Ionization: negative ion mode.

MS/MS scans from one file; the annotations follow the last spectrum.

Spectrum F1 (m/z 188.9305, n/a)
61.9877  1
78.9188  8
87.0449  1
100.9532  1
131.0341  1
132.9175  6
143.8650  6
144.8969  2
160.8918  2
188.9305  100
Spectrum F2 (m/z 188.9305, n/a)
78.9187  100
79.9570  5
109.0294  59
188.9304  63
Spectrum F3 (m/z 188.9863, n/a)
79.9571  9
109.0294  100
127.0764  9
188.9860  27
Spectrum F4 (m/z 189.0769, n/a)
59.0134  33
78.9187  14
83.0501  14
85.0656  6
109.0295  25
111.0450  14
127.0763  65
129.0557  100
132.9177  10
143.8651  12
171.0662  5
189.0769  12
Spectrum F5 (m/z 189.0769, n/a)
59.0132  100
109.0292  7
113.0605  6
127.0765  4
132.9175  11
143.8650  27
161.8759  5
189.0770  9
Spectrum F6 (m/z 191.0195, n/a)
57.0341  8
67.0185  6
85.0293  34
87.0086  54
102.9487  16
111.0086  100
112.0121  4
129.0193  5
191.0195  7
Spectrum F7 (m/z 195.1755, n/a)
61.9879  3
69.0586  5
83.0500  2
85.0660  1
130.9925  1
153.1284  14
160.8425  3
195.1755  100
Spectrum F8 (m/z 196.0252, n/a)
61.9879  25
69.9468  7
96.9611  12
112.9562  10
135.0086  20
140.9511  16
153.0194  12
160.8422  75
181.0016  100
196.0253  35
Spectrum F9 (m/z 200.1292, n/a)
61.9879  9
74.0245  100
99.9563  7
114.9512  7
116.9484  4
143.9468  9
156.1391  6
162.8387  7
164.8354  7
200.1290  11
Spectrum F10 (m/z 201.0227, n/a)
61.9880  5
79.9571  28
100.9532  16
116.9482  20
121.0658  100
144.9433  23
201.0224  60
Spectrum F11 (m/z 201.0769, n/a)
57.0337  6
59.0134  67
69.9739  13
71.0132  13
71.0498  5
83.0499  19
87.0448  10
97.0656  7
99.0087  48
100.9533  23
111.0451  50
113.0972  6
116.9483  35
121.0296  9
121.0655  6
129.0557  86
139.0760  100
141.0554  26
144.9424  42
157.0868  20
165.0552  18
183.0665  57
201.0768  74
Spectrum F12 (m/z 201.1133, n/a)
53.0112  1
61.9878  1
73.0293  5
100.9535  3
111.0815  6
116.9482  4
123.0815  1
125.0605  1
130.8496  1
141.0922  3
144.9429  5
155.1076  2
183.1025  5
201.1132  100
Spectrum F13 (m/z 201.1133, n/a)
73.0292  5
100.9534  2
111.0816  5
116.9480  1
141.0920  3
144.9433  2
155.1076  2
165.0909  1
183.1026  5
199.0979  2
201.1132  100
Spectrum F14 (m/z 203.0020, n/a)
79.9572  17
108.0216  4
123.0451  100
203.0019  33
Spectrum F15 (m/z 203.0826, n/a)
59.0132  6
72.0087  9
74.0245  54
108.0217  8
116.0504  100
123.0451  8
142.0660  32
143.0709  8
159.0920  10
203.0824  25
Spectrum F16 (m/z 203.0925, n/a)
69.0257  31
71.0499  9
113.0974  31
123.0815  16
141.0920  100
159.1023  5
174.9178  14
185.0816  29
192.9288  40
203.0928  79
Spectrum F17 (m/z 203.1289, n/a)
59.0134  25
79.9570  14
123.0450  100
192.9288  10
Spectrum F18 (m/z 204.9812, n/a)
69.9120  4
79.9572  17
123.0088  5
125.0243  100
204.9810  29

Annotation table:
F1 (188.9305): Likely formula C4H3BrN2O2 ([M-H]-, ion C4H2BrN2O2-). Estimated probability 0.98.
Annotated peaks: 78.9188 Br-; 188.9305 C4H2BrN2O2- precursor
Candidates for C4H3BrN2O2 [M-H]-, with the chance of each: 5-Bromouracil, O=c1[nH]cc(Br)c(=O)[nH]1 (0.41); something else (0.59)
F2 (188.9305): Likely formula C4H3BrN2O2 ([M-H]-, ion C4H2BrN2O2-).
Annotated peaks: 78.9187 Br-; 188.9304 C4H2BrN2O2- precursor
Candidates for C4H3BrN2O2 [M-H]-, with the chance of each: 5-Bromouracil, O=c1[nH]cc(Br)c(=O)[nH]1 (0.49); something else (0.51)
F3 (188.9863): Likely formula C6H6O5S ([M-H]-, ion C6H5O5S-). Estimated probability 0.98.
Annotated peaks: 109.0294 C6H5O2-; 188.9860 C6H5O5S- precursor
Candidates for C6H6O5S [M-H]-, with the chance of each: Pyrocatechol sulfate, O=S(=O)(O)Oc1ccccc1O (0.13); resorcinol sulfate, O=S(=O)(O)Oc1cccc(O)c1 (0.08); Quinol sulfate, O=S(=O)(O)Oc1ccc(O)cc1 (0.04); something else (0.75)
F4 (189.0769): Ion formula C8H13O5-; adduct and structure open. Estimated probability 1.00.
Annotated peaks: 59.0134 C2H3O2-; 83.0501 C5H7O-; 85.0656 C5H9O-; 109.0295 C6H5O2-; 111.0450 C6H7O2-; 127.0763 C7H11O2-; 129.0557 C6H9O3-; 171.0662 C8H11O4-; 189.0769 C8H13O5- precursor
F5 (189.0769): Ion formula C8H13O5-; adduct and structure open.
Annotated peaks: 59.0132 C2H3O2-; 109.0292 C6H5O2-; 113.0605 C6H9O2-; 127.0765 C7H11O2-; 189.0770 C8H13O5- precursor
F6 (191.0195): Level 2: Citric acid | C6H8O7 | [M-H]- | O=C(O)CC(O)(CC(=O)O)C(=O)O.
Annotated peaks: 57.0341 C3H5O-; 67.0185 C4H3O-; 85.0293 C4H5O2-; 87.0086 C3H3O3-; 111.0086 C5H3O3-; 129.0193 C5H5O4-; 191.0195 C6H7O7- precursor
F7 (195.1755): Ion formula C13H23O-; adduct and structure open. Estimated probability 1.00.
Annotated peaks: 83.0500 C5H7O-; 85.0660 C5H9O-; 153.1284 C10H17O-; 195.1755 C13H23O- precursor
F8 (196.0252): Ion formula C8H6NO5-; adduct and structure open.
Annotated peaks: 153.0194 C7H5O4-; 196.0253 C8H6NO5- precursor
F9 (200.1292): Likely formula C10H19NO3 ([M-H]-, ion C10H18NO3-). Likely class: Carboxylic acids and derivatives.
Annotated peaks: 74.0245 C2H4NO2-; 156.1391 C9H18NO-; 200.1290 C10H18NO3- precursor
Candidates for C10H19NO3 [M-H]-, with the chance of each: Capryloylglycine, CCCCCCCC(=O)NCC(=O)O (0.30); 2-(2-propylpentanoylamino)acetic Acid, CCCC(CCC)C(=O)NCC(=O)O (0.05); something else (0.65)
F10 (201.0227): Likely formula C8H10O4S ([M-H]-, ion C8H9O4S-). Likely class: Organic sulfuric acids and derivatives.
Annotated peaks: 121.0658 C8H9O-; 201.0224 C8H9O4S- precursor
Candidates for C8H10O4S [M-H]-, with the chance of each: 4-ethylphenyl hydrogen sulfate, CCc1ccc(OS(=O)(=O)O)cc1 (0.09); 2,4-dimethylphenyl hydrogen sulfate, Cc1ccc(OS(=O)(=O)O)c(C)c1 (0.07); (3,4-dimethylphenyl) hydrogen sulfate, Cc1ccc(OS(=O)(=O)O)cc1C (in silico) (0.06); 2,5-dimethylphenyl hydrogen sulfate, Cc1ccc(C)c(OS(=O)(=O)O)c1 (0.05); something else (0.73)
F11 (201.0769): Ion formula C9H13O5-; adduct and structure open.
Annotated peaks: 57.0337 C3H5O-; 59.0134 C2H3O2-; 71.0132 C3H3O2-; 71.0498 C4H7O-; 83.0499 C5H7O-; 87.0448 C4H7O2-; 97.0656 C6H9O-; 99.0087 C4H3O3-; 111.0451 C6H7O2-; 113.0972 C7H13O-; 121.0296 C7H5O2-; 121.0655 C8H9O-; 129.0557 C6H9O3-; 139.0760 C8H11O2-; 141.0554 C7H9O3-; 157.0868 C8H13O3-; 165.0552 C9H9O3-; 183.0665 C9H11O4-; 201.0768 C9H13O5- precursor
F12 (201.1133): Ion formula C10H17O4-; adduct and structure open.
Annotated peaks: 73.0293 C3H5O2-; 111.0815 C7H11O-; 123.0815 C8H11O-; 125.0605 C7H9O2-; 141.0922 C8H13O2-; 155.1076 C9H15O2-; 183.1025 C10H15O3-; 201.1132 C10H17O4- precursor
F13 (201.1133): Ion formula C10H17O4-; adduct and structure open.
Annotated peaks: 73.0292 C3H5O2-; 111.0816 C7H11O-; 141.0920 C8H13O2-; 155.1076 C9H15O2-; 183.1026 C10H15O3-; 201.1132 C10H17O4- precursor
F14 (203.0020): Likely formula C7H8O5S ([M-H]-, ion C7H7O5S-).
Annotated peaks: 123.0451 C7H7O2-; 203.0019 C7H7O5S- precursor
F15 (203.0826): [M-H]- of Tryptophan (C11H12N2O2); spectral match. NC(Cc1c[nH]c2ccccc12)C(=O)O. Class: Indoles and derivatives.
Annotated peaks: 72.0087 C2H2NO2-; 74.0245 C2H4NO2- glycinate; 116.0504 C8H6N- from *c1c[nH]c2ccccc12; 142.0660 C10H8N-; 159.0920 C10H11N2-; 203.0824 C11H11N2O2- precursor
F16 (203.0925): Likely formula C9H16O5 ([M-H]-, ion C9H15O5-). Estimated probability 0.98.
Annotated peaks: 71.0499 C4H7O-; 113.0974 C7H13O-; 123.0815 C8H11O-; 141.0920 C8H13O2-; 159.1023 C8H15O3-; 185.0816 C9H13O4-; 203.0928 C9H15O5- precursor
Candidates for C9H16O5 [M-H]-, with the chance of each: 5-hydroxynonanedioic acid, O=C(O)CCCC(O)CCCC(=O)O (in silico) (0.09); 4-hydroxynonanedioic acid, O=C(O)CCCCC(O)CCC(=O)O (0.03); something else (0.88)
F17 (203.1289): Ion formula C10H19O4-; adduct and structure open.
Annotated peaks: 59.0134 C2H3O2-; 123.0450 C7H7O2-
F18 (204.9812): Likely formula C6H6O6S ([M-H]-, ion C6H5O6S-). Likely class: Organic sulfuric acids and derivatives. Estimated probability 0.99.
Annotated peaks: 125.0243 C6H5O3-; 204.9810 C6H5O6S- precursor
Candidates for C6H6O6S [M-H]-, with the chance of each: Pyrogallol-2-O-sulfate, O=S(=O)(O)Oc1c(O)cccc1O (0.06); 4-hydroxycatechol sulfate, O=S(=O)(O)Oc1cc(O)ccc1O (0.06); Pyrogallol-1-O-sulphate, O=S(=O)(O)Oc1cccc(O)c1O (0.04); (3,4-dihydroxyphenyl) hydrogen sulfate, O=S(=O)(O)Oc1ccc(O)c(O)c1 (in silico) (0.04); something else (0.80)
